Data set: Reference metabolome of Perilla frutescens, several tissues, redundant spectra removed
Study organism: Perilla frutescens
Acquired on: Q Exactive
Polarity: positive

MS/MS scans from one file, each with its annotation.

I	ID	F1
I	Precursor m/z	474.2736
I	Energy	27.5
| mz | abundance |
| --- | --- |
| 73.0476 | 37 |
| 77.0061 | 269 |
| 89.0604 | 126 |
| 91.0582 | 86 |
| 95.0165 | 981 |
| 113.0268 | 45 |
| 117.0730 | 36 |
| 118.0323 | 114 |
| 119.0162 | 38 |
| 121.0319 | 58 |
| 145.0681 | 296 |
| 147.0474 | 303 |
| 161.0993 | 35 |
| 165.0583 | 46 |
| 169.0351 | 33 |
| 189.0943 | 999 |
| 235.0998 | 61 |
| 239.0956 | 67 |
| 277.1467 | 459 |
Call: No confident match or formula.

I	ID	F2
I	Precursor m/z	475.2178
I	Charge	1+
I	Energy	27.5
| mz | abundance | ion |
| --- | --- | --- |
| 55.0551 | 48 | C4H7+ |
| 69.0343 | 105 | C4H5O+ |
| 81.0343 | 51 | C5H5O+ |
| 81.0707 | 60 | C6H9+ |
| 83.0498 | 63 | C5H7O+ |
| 85.0292 | 144 | C4H5O2+ |
| 87.0085 | 75 | C3H3O3+ |
| 91.0549 | 42 | C7H7+ |
| 93.0704 | 96 | C7H9+ |
| 95.0860 | 54 | C7H11+ |
| 97.0288 | 60 | C5H5O2+ |
| 97.0654 | 45 | C6H9O+ |
| 99.0810 | 123 | C6H11O+ |
| 105.0188 | 45 | C3H5O4+ |
| 105.0704 | 48 | C8H9+ |
| 107.0860 | 117 | C8H11+ |
| 109.0289 | 51 | C6H5O2+ |
| 109.1016 | 57 | C8H13+ |
| 121.0653 | 102 | C8H9O+ |
| 121.1014 | 159 | C9H13+ |
| 125.0963 | 75 | C8H13O+ |
| 127.0392 | 102 | C6H7O3+ |
| 133.1015 | 102 | C10H13+ |
| 135.0806 | 48 | C9H11O+ |
| 139.1118 | 63 | C9H15O+ |
| 145.0289 | 108 | C9H5O2+ |
| 149.0965 | 156 | C10H13O+ |
| 149.1327 | 45 | C11H17+ |
| 151.1118 | 66 | C10H15O+ |
| 163.1486 | 57 | C12H19+ |
| 173.1334 | 48 | C13H17+ |
| 177.0547 | 197 | C10H9O3+ |
| 191.1435 | 123 | C13H19O+ |
| 209.1538 | 999 | C13H21O2+ |
| 227.1645 | 209 | C13H23O3+ |
| 314.1389 | 156 |  |
Call: Likely formula C22H34O11 ([M+H]+, ion C22H35O11+). (p = 0.92)

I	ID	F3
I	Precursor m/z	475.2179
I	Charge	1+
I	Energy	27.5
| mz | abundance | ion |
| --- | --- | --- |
| 55.0551 | 46 | C4H7+ |
| 69.0343 | 125 | C4H5O+ |
| 81.0343 | 79 |  |
| 81.0706 | 64 | C6H9+ |
| 83.0499 | 48 | C5H7O+ |
| 85.0291 | 171 | C4H5O2+ |
| 87.0083 | 59 |  |
| 91.0549 | 61 | C7H7+ |
| 93.0706 | 84 | C7H9+ |
| 95.0859 | 61 | C7H11+ |
| 97.0290 | 66 |  |
| 99.0809 | 158 | C6H11O+ |
| 107.0860 | 117 | C8H11+ |
| 109.0290 | 59 |  |
| 109.1018 | 80 | C8H13+ |
| 111.0809 | 51 | C7H11O+ |
| 117.0337 | 47 |  |
| 121.0652 | 168 | C8H9O+ |
| 121.1016 | 145 | C9H13+ |
| 125.0964 | 95 | C8H13O+ |
| 127.0391 | 113 | C6H7O3+ |
| 133.1012 | 103 | C10H13+ |
| 135.0805 | 55 | C9H11O+ |
| 137.0967 | 62 |  |
| 139.1117 | 51 | C9H15O+ |
| 145.0287 | 155 |  |
| 149.0962 | 163 | C10H13O+ |
| 149.1328 | 50 | C11H17+ |
| 151.1120 | 92 | C10H15O+ |
| 163.1486 | 55 | C12H19+ |
| 173.1328 | 50 | C13H17+ |
| 177.0549 | 323 | C10H9O3+ |
| 191.1436 | 123 | C13H19O+ |
| 209.1538 | 999 | C13H21O2+ |
| 227.1642 | 223 | C13H23O3+ |
| 314.1386 | 258 |  |
Call: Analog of icariside B5 (CC1=CC(=O)CC(C)(C)C1(O)CCC(C)OC1OC(CO)C(O)C(O)C1O); mass difference +86.0004, +C3H2O3. That gives C22H34O11 ([M+H]+). The scaffold is a hypothesis.

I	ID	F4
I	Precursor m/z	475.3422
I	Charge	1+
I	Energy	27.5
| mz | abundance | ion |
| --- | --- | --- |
| 55.0551 | 206 | C4H7+ |
| 67.0551 | 485 | C5H7+ |
| 69.0705 | 282 | C5H9+ |
| 79.0549 | 290 | C6H7+ |
| 81.0707 | 727 | C6H9+ |
| 91.0551 | 470 | C7H7+ |
| 93.0706 | 690 | C7H9+ |
| 95.0861 | 995 | C7H11+ |
| 105.0705 | 781 | C8H9+ |
| 107.0861 | 621 | C8H11+ |
| 109.1017 | 562 | C8H13+ |
| 117.0706 | 190 | C9H9+ |
| 119.0860 | 999 | C9H11+ |
| 121.1016 | 588 | C9H13+ |
| 131.0857 | 342 | C10H11+ |
| 133.1015 | 544 | C10H13+ |
| 135.1171 | 220 | C10H15+ |
| 145.1013 | 565 | C11H13+ |
| 147.1170 | 394 | C11H15+ |
| 149.1322 | 196 | C11H17+ |
| 159.1171 | 530 | C12H15+ |
| 161.1326 | 327 | C12H17+ |
| 163.1480 | 210 | C12H19+ |
| 173.1329 | 545 | C13H17+ |
| 175.1481 | 482 | C13H19+ |
| 177.1637 | 330 | C13H21+ |
| 185.1324 | 228 | C14H17+ |
| 191.1434 | 203 | C13H19O+ |
| 199.1491 | 229 | C15H19+ |
| 203.1434 | 760 | C14H19O+ |
| 205.1594 | 478 | C14H21O+ |
| 217.1586 | 263 | C15H21O+ |
| 221.1539 | 390 | C14H21O2+ |
| 235.1697 | 340 | C15H23O2+ |
| 421.3105 | 377 | C29H41O2+ (loss of 3 H2O) |
| 439.3221 | 253 | C29H43O3+ (loss of 2 H2O) |
Call: Composition C29H47O5+; not identified further. Class: Steroids and steroid derivatives. (p = 0.99)

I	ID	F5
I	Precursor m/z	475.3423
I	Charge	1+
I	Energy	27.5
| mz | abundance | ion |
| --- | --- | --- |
| 55.0551 | 344 | C4H7+ |
| 67.0551 | 505 | C5H7+ |
| 79.0550 | 490 | C6H7+ |
| 81.0706 | 763 | C6H9+ |
| 83.0500 | 571 | C5H7O+ |
| 83.0861 | 268 | C6H11+ |
| 91.0548 | 571 | C7H7+ |
| 93.0707 | 599 | C7H9+ |
| 95.0862 | 867 | C7H11+ |
| 105.0704 | 654 | C8H9+ |
| 107.0861 | 881 | C8H11+ |
| 109.1017 | 643 | C8H13+ |
| 119.0859 | 673 | C9H11+ |
| 121.0651 | 261 | C8H9O+ |
| 121.1016 | 520 | C9H13+ |
| 125.0964 | 264 | C8H13O+ |
| 133.1014 | 579 | C10H13+ |
| 135.0805 | 239 | C9H11O+ |
| 135.1170 | 297 | C10H15+ |
| 145.1013 | 420 | C11H13+ |
| 147.1171 | 305 | C11H15+ |
| 157.1014 | 248 | C12H13+ |
| 159.1175 | 424 | C12H15+ |
| 163.0393 | 624 |  |
| 165.0914 | 884 |  |
| 173.1328 | 289 | C13H17+ |
| 175.1484 | 259 | C13H19+ |
| 185.1327 | 225 | C14H17+ |
| 201.1275 | 317 | C14H17O+ |
| 203.1434 | 485 | C14H19O+ |
| 219.1380 | 545 |  |
| 268.0732 | 222 |  |
| 421.3094 | 800 |  |
| 427.3104 | 275 |  |
| 439.3227 | 999 |  |
| 457.3308 | 675 |  |
Call: Level 3: related to the [M+H]+ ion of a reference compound, CC(C(O)C=CC(C)(C)O)C1CCC2(C)C3C(=O)C=C4C(CCC(O)C4(C)C)C3(C)CCC12C, with +O -CH2 (+1.9793 Da). That gives C29H46O5 ([M+H]+). Treat the relationship as a lead only.

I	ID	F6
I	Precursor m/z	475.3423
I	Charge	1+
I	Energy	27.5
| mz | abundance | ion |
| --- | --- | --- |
| 55.0551 | 396 | C4H7+ |
| 67.0550 | 637 | C5H7+ |
| 69.0708 | 272 | C5H9+ |
| 79.0550 | 610 | C6H7+ |
| 81.0344 | 252 | C5H5O+ |
| 81.0705 | 658 | C6H9+ |
| 83.0499 | 399 | C5H7O+ |
| 91.0551 | 999 | C7H7+ |
| 93.0707 | 704 | C7H9+ |
| 95.0498 | 284 | C6H7O+ |
| 95.0862 | 814 | C7H11+ |
| 105.0705 | 695 | C8H9+ |
| 107.0496 | 344 | C7H7O+ |
| 107.0863 | 796 | C8H11+ |
| 109.1016 | 469 | C8H13+ |
| 119.0859 | 847 | C9H11+ |
| 121.1015 | 519 | C9H13+ |
| 123.0442 | 235 | C7H7O2+ |
| 131.0858 | 228 | C10H11+ |
| 133.1015 | 437 | C10H13+ |
| 135.1172 | 301 | C10H15+ |
| 145.1018 | 330 | C11H13+ |
| 147.1168 | 377 | C11H15+ |
| 163.0390 | 917 | C9H7O3+ |
| 163.1118 | 395 | C11H15O+ |
| 173.1328 | 307 | C13H17+ |
| 175.1485 | 300 | C13H19+ |
| 187.1494 | 268 | C14H19+ |
| 203.1440 | 243 | C14H19O+ |
| 205.1586 | 326 | C14H21O+ |
| 219.1390 | 239 | C14H19O2+ |
| 235.1707 | 255 | C15H23O2+ |
| 255.0654 | 261 |  |
| 267.0661 | 260 |  |
| 268.0728 | 717 |  |
| 439.3231 | 379 | C29H43O3+ (loss of 2 H2O) |
Call: Composition C29H47O5+; not identified further. (p = 0.99)

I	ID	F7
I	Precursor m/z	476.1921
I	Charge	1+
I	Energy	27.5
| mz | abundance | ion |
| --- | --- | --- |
| 89.0392 | 37 |  |
| 91.0548 | 63 | C7H7+ |
| 93.0705 | 87 | C7H9+ |
| 103.0548 | 63 | C8H7+ |
| 117.0339 | 158 | C8H5O+ |
| 121.0651 | 481 | C8H9O+ |
| 145.0285 | 530 | C9H5O2+ |
| 149.0598 | 49 | C9H9O2+ |
| 177.0548 | 999 | C10H9O3+ |
| 314.1388 | 823 | C18H20NO4+ (loss of C6H10O5) |
Call: Likely formula C24H29NO9 ([M+H]+, ion C24H30NO9+). Class: Organooxygen compounds. (p = 0.98).
Candidates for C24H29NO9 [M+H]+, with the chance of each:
COc1cc(C=CC(=O)NCCc2ccc(O)cc2)ccc1OC1OC(CO)C(O)C(O)C1O (47%)
N-feruloyl tyramine-4-O-glucoside, COc1cc(C=CC(=O)NCCc2ccc(OC3OC(CO)C(O)C(O)C3O)cc2)ccc1O (30%)
none of these (23%)

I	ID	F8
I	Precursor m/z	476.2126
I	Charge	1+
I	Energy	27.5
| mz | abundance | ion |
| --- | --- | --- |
| 57.0344 | 226 | C3H5O+ |
| 59.0501 | 58 | C3H7O+ |
| 60.0452 | 31 |  |
| 69.0343 | 816 | C4H5O+ |
| 81.0343 | 36 |  |
| 85.0291 | 622 | C4H5O2+ |
| 87.0447 | 585 | C4H7O2+ |
| 97.0290 | 648 | C5H5O2+ |
| 105.0704 | 87 | C8H9+ |
| 109.0289 | 40 | C6H5O2+ |
| 115.0393 | 921 | C5H7O3+ |
| 124.0522 | 99 |  |
| 127.0390 | 72 | C6H7O3+ |
| 133.0497 | 999 | C5H9O4+ |
| 137.0600 | 172 | C8H9O2+ |
| 145.0497 | 115 | C6H9O4+ |
| 150.0766 | 130 | C5H12NO4+ |
| 165.0912 | 371 | C10H13O2+ |
| 189.0916 | 38 |  |
| 201.0915 | 42 | C13H13O2+ |
| 207.1018 | 40 | C12H15O3+ |
| 243.1019 | 31 |  |
Call: Likely formula C21H30O11 ([M+NH4]+, ion C21H34NO11+). (p = 0.99).
Candidates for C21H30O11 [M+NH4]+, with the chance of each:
2-Methoxy-4-allylphenyl 6-O-apio-furanosyl-glucopyranoside, C=CCc1ccc(OC2OC(COC3OCC(O)(CO)C3O)C(O)C(O)C2O)c(OC)c1 (50%)
Gein, C=CCc1ccc(OC2OC(COC3OCC(O)C(O)C3O)C(O)C(O)C2O)c(OC)c1 (4%)
none of these (46%)

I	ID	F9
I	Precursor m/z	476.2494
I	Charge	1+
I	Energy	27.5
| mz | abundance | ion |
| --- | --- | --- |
| 55.0551 | 61 | C4H7+ |
| 67.0551 | 48 | C5H7+ |
| 69.0342 | 34 |  |
| 69.0707 | 116 | C5H9+ |
| 79.0549 | 69 | C6H7+ |
| 81.0343 | 52 | C5H5O+ |
| 81.0707 | 112 | C6H9+ |
| 83.0865 | 57 | C6H11+ |
| 85.0291 | 89 | C4H5O2+ |
| 87.0083 | 45 | C3H3O3+ |
| 91.0548 | 41 | C7H7+ |
| 93.0706 | 141 | C7H9+ |
| 95.0861 | 172 | C7H11+ |
| 97.0290 | 75 | C5H5O2+ |
| 105.0704 | 102 | C8H9+ |
| 107.0861 | 192 | C8H11+ |
| 109.0288 | 39 |  |
| 109.1016 | 91 | C8H13+ |
| 119.0861 | 91 | C9H11+ |
| 121.1015 | 210 | C9H13+ |
| 127.0392 | 61 | C6H7O3+ |
| 133.1014 | 42 | C10H13+ |
| 135.0807 | 52 | C9H11O+ |
| 135.1171 | 81 | C10H15+ |
| 149.1327 | 40 | C11H17+ |
| 175.1484 | 247 | C13H19+ |
| 177.1640 | 999 | C13H21+ |
| 193.1586 | 34 |  |
| 458.3349 | 92 |  |
Call: Likely formula C22H34O10 ([M+NH4]+, ion C22H38NO10+). (p = 0.96)

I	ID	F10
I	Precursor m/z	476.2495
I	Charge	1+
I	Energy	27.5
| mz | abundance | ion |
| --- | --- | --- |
| 55.0550 | 66 | C4H7+ |
| 67.0550 | 108 | C5H7+ |
| 69.0344 | 31 |  |
| 69.0707 | 88 | C5H9+ |
| 79.0549 | 89 | C6H7+ |
| 81.0706 | 249 | C6H9+ |
| 83.0861 | 47 | C6H11+ |
| 85.0290 | 41 | C4H5O2+ |
| 91.0548 | 126 | C7H7+ |
| 93.0704 | 211 | C7H9+ |
| 95.0861 | 329 | C7H11+ |
| 105.0704 | 410 | C8H9+ |
| 107.0859 | 262 | C8H11+ |
| 109.1016 | 191 | C8H13+ |
| 111.0808 | 129 | C7H11O+ |
| 117.0700 | 38 |  |
| 119.0859 | 849 | C9H11+ |
| 121.1013 | 134 | C9H13+ |
| 123.1171 | 31 |  |
| 127.0389 | 47 | C6H7O3+ |
| 133.1014 | 576 | C10H13+ |
| 135.0807 | 245 | C9H11O+ |
| 135.1170 | 198 | C10H15+ |
| 136.0841 | 90 |  |
| 145.1012 | 40 | C11H13+ |
| 147.1170 | 257 | C11H15+ |
| 149.0961 | 37 |  |
| 149.1325 | 153 | C11H17+ |
| 163.1481 | 114 | C12H19+ |
| 175.1483 | 999 | C13H19+ |
| 193.1590 | 927 | C13H21O+ |
| 458.3350 | 400 |  |
Call: Likely formula C22H34O10 ([M+NH4]+, ion C22H38NO10+). (p = 0.94)

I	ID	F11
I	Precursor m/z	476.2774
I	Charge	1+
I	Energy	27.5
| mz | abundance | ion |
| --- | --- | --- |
| 55.0552 | 101 | C4H7+ |
| 57.0343 | 35 |  |
| 62.0610 | 307 | C2H8NO+ |
| 67.0551 | 422 | C5H7+ |
| 69.0708 | 109 | C5H9+ |
| 69.8848 | 39 |  |
| 79.0550 | 218 | C6H7+ |
| 81.0706 | 325 | C6H9+ |
| 83.0864 | 58 | C6H11+ |
| 91.0549 | 118 | C7H7+ |
| 93.0706 | 244 | C7H9+ |
| 95.0862 | 265 | C7H11+ |
| 98.0606 | 73 | C5H8NO+ |
| 98.9847 | 104 | H4O4P+ |
| 105.0705 | 66 | C8H9+ |
| 107.0860 | 131 | C8H11+ |
| 109.1016 | 81 | C8H13+ |
| 119.0860 | 71 | C9H11+ |
| 121.1014 | 106 | C9H13+ |
| 131.0858 | 38 |  |
| 133.1015 | 52 | C10H13+ |
| 135.1172 | 55 | C10H15+ |
| 145.1017 | 40 | C11H13+ |
| 147.1170 | 44 | C11H15+ |
| 216.0635 | 33 |  |
| 261.2231 | 62 |  |
| 304.2637 | 652 | C20H34NO+ (loss of C3H9O6P) |
| 335.2581 | 999 | C21H35O3+ (loss of C2H8NO4P) |
| 336.2621 | 31 |  |
| 458.2651 | 32 |  |
Call: Level 3: LPE 18:3 | C23H42NO7P | [M+H]+. The chain is known only by its carbons and double bonds.

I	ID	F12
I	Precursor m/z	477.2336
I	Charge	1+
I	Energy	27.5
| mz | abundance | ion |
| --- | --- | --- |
| 55.0551 | 106 | C4H7+ |
| 67.0551 | 161 | C5H7+ |
| 69.0343 | 93 | C4H5O+ |
| 69.0707 | 118 | C5H9+ |
| 69.9438 | 127 |  |
| 71.0499 | 92 | C4H7O+ |
| 79.0549 | 131 | C6H7+ |
| 81.0342 | 131 | C5H5O+ |
| 81.0706 | 434 | C6H9+ |
| 84.0815 | 126 |  |
| 85.0293 | 149 | C4H5O2+ |
| 85.0655 | 372 | C5H9O+ |
| 91.0549 | 134 | C7H7+ |
| 93.0705 | 373 | C7H9+ |
| 95.0860 | 582 | C7H11+ |
| 99.0447 | 104 | C5H7O2+ |
| 99.0809 | 125 | C6H11O+ |
| 105.0705 | 286 | C8H9+ |
| 107.0860 | 639 | C8H11+ |
| 109.1015 | 231 | C8H13+ |
| 117.0704 | 272 | C9H9+ |
| 118.0737 | 136 |  |
| 119.0859 | 634 | C9H11+ |
| 121.1014 | 219 | C9H13+ |
| 125.0964 | 120 | C8H13O+ |
| 127.0391 | 101 | C6H7O3+ |
| 133.1013 | 448 | C10H13+ |
| 135.1169 | 455 | C10H15+ |
| 137.0963 | 118 | C9H13O+ |
| 155.1068 | 999 | C9H15O2+ |
| 163.1484 | 524 | C12H19+ |
| 175.1485 | 562 | C13H19+ |
| 193.1590 | 691 | C13H21O+ |
| 199.1690 | 151 | C12H23O2+ |
| 211.1696 | 649 | C13H23O2+ |
| 229.1801 | 843 | C13H25O3+ |
Call: Level 4: C22H36O11 | [M+H]+.

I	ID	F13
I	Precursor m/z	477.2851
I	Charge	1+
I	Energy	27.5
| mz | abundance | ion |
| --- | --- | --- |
| 55.0551 | 754 | C4H7+ |
| 57.0344 | 240 | C3H5O+ |
| 67.0551 | 828 | C5H7+ |
| 69.0707 | 258 | C5H9+ |
| 79.0550 | 825 | C6H7+ |
| 81.0342 | 993 | C5H5O+ |
| 81.0706 | 901 | C6H9+ |
| 83.0498 | 267 | C5H7O+ |
| 83.0863 | 534 | C6H11+ |
| 91.0549 | 999 | C7H7+ |
| 93.0705 | 555 | C7H9+ |
| 95.0496 | 499 | C6H7O+ |
| 95.0862 | 426 | C7H11+ |
| 97.1018 | 441 | C7H13+ |
| 105.0703 | 693 | C8H9+ |
| 107.0496 | 500 | C7H7O+ |
| 107.0860 | 420 | C8H11+ |
| 109.1015 | 238 | C8H13+ |
| 119.0494 | 266 | C8H7O+ |
| 119.0859 | 456 | C9H11+ |
| 121.0652 | 307 | C8H9O+ |
| 125.0963 | 404 | C8H13O+ |
| 129.0699 | 289 | C10H9+ |
| 131.0858 | 311 | C10H11+ |
| 133.1011 | 290 | C10H13+ |
| 147.0442 | 976 | C9H7O2+ |
| 147.1172 | 267 | C11H15+ |
| 165.0912 | 288 | C10H13O2+ |
| 193.1224 | 596 | C12H17O2+ |
| 211.1326 | 318 | C12H19O3+ |
| 267.1595 | 251 | C15H23O4+ |
| 367.2267 | 653 | C24H31O3+ (loss of C3H10O4) |
| 385.2372 | 956 | C24H33O4+ (loss of C3H8O3) |
| 403.2488 | 317 | C24H35O5+ (loss of C3H6O2) |
| 459.2743 | 899 | C27H39O6+ (loss of H2O) |
| 477.2846 | 882 | C27H41O7+ (precursor) |
Call: Composition C27H41O7+; not identified further. (p = 0.95)

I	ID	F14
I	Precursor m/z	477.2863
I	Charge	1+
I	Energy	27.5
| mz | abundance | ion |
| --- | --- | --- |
| 55.0551 | 682 | C4H7+ |
| 67.0551 | 803 | C5H7+ |
| 69.0707 | 286 | C5H9+ |
| 79.0549 | 719 | C6H7+ |
| 81.0343 | 606 | C5H5O+ |
| 81.0706 | 725 | C6H9+ |
| 83.0863 | 391 | C6H11+ |
| 91.0549 | 541 | C7H7+ |
| 93.0704 | 412 | C7H9+ |
| 95.0499 | 336 | C6H7O+ |
| 95.0863 | 309 | C7H11+ |
| 97.1017 | 530 | C7H13+ |
| 105.0704 | 399 | C8H9+ |
| 107.0497 | 410 | C7H7O+ |
| 107.0858 | 319 | C8H11+ |
| 117.0703 | 207 | C9H9+ |
| 119.0858 | 245 | C9H11+ |
| 121.0651 | 350 | C8H9O+ |
| 125.0965 | 415 | C8H13O+ |
| 129.0702 | 222 | C10H9+ |
| 131.0858 | 308 | C10H11+ |
| 145.0650 | 217 | C10H9O+ |
| 163.0389 | 247 | C9H7O3+ |
| 189.1121 | 276 | C9H17O4+ |
| 193.1227 | 368 | C12H17O2+ |
| 233.1543 | 238 | C15H21O2+ |
| 267.1595 | 231 | C15H23O4+ |
| 268.0721 | 264 |  |
| 269.0744 | 200 |  |
| 270.0792 | 229 |  |
| 349.2160 | 201 | C24H29O2+ (loss of C3H12O5) |
| 367.2279 | 483 | C24H31O3+ (loss of C3H10O4) |
| 385.2373 | 883 | C24H33O4+ (loss of C3H8O3) |
| 403.2475 | 368 |  |
| 459.2743 | 999 | C27H39O6+ (loss of H2O) |
| 477.2848 | 582 | C27H41O7+ (precursor) |
Call: Composition C27H41O7+; not identified further. (p = 0.95)

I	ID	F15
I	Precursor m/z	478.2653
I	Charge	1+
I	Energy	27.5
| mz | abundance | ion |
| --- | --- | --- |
| 53.0396 | 158 | C4H5+ |
| 55.0187 | 134 | C3H3O+ |
| 67.0550 | 170 | C5H7+ |
| 69.0342 | 367 | C4H5O+ |
| 69.0708 | 173 | C5H9+ |
| 79.0549 | 313 | C6H7+ |
| 81.0341 | 214 | C5H5O+ |
| 81.0707 | 241 | C6H9+ |
| 85.0291 | 999 | C4H5O2+ |
| 87.0083 | 608 | C3H3O3+ |
| 93.0707 | 651 | C7H9+ |
| 95.0859 | 212 | C7H11+ |
| 97.0289 | 506 | C5H5O2+ |
| 99.0445 | 184 | C5H7O2+ |
| 105.0187 | 877 | C3H5O4+ |
| 107.0862 | 137 | C8H11+ |
| 109.0286 | 296 | C6H5O2+ |
| 109.1020 | 171 | C8H13+ |
| 121.1014 | 309 | C9H13+ |
| 127.0393 | 680 | C6H7O3+ |
| 133.1012 | 232 | C10H13+ |
| 135.1171 | 302 | C10H15+ |
| 145.0497 | 382 | C6H9O4+ |
| 149.1331 | 111 | C11H17+ |
| 159.0296 | 114 | C6H7O5+ |
| 164.0424 | 113 |  |
| 171.8661 | 109 |  |
| 177.1279 | 197 | C12H17O+ |
| 177.1635 | 327 | C13H21+ |
| 195.1384 | 197 | C12H19O2+ |
| 213.1493 | 121 | C12H21O3+ |
| 231.0502 | 204 | C9H11O7+ |
| 285.0746 | 135 |  |
| 286.0783 | 394 | C8H16NO10+ (loss of C14H24) |
| 432.0298 | 114 |  |
| 468.9330 | 107 |  |
Call: Composition C22H40NO10+; not identified further. (p = 0.98)

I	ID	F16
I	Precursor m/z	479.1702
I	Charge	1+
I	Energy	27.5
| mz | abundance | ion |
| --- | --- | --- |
| 139.0390 | 237 | C7H7O3+ |
| 167.0340 | 999 | C8H7O4+ |
| 185.0445 | 104 | C8H9O5+ |
| 195.0289 | 444 | C9H7O5+ |
| 213.0394 | 565 | C9H9O6+ |
| 315.0863 | 270 | C17H15O6+ (loss of C10H12O2) |
| 479.1704 | 70 | C27H27O8+ (precursor) |
Call: Formula only (level 4): ion C27H27O8+; adduct uncertain.

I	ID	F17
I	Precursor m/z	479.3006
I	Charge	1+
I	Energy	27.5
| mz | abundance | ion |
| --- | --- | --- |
| 55.0551 | 385 | C4H7+ |
| 57.0344 | 488 | C3H5O+ |
| 67.0551 | 999 | C5H7+ |
| 69.0343 | 680 | C4H5O+ |
| 69.0708 | 303 | C5H9+ |
| 79.0550 | 729 | C6H7+ |
| 81.0343 | 562 | C5H5O+ |
| 81.0706 | 961 | C6H9+ |
| 85.0292 | 413 | C4H5O2+ |
| 91.0548 | 719 | C7H7+ |
| 93.0705 | 874 | C7H9+ |
| 95.0498 | 204 | C6H7O+ |
| 95.0862 | 695 | C7H11+ |
| 97.0290 | 267 | C5H5O2+ |
| 105.0704 | 686 | C8H9+ |
| 107.0860 | 405 | C8H11+ |
| 109.0291 | 292 | C6H5O2+ |
| 109.1017 | 302 | C8H13+ |
| 117.0704 | 351 | C9H9+ |
| 119.0858 | 496 | C9H11+ |
| 121.1016 | 350 | C9H13+ |
| 127.0393 | 310 | C6H7O3+ |
| 129.0701 | 267 | C10H9+ |
| 131.0857 | 485 | C10H11+ |
| 133.1015 | 325 | C10H13+ |
| 135.1171 | 276 | C10H15+ |
| 143.0855 | 233 | C11H11+ |
| 145.1013 | 410 | C11H13+ |
| 147.1169 | 261 | C11H15+ |
| 157.1016 | 211 | C12H13+ |
| 159.1168 | 297 | C12H15+ |
| 369.2429 | 312 | C24H33O3+ (loss of C3H10O4) |
| 387.2539 | 245 | C24H35O4+ (loss of C3H8O3) |
| 443.2818 | 255 |  |
| 461.2899 | 519 | C27H41O6+ (loss of H2O) |
| 479.3030 | 961 | C27H43O7+ (precursor) |
Call: Composition C27H43O7+; not identified further. (p = 0.93)

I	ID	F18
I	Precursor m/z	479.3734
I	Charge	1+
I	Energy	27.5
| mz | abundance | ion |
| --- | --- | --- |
| 57.0708 | 32 |  |
| 67.0551 | 76 | C5H7+ |
| 81.0706 | 62 | C6H9+ |
| 85.0655 | 247 | C5H9O+ |
| 95.0862 | 40 | C7H11+ |
| 109.1016 | 69 | C8H13+ |
| 119.0860 | 33 |  |
| 137.0963 | 109 | C9H13O+ |
| 165.0912 | 999 | C10H13O2+ |
Call: Composition C29H51O5+; not identified further. Class: Prenol lipids. (p = 1.00)
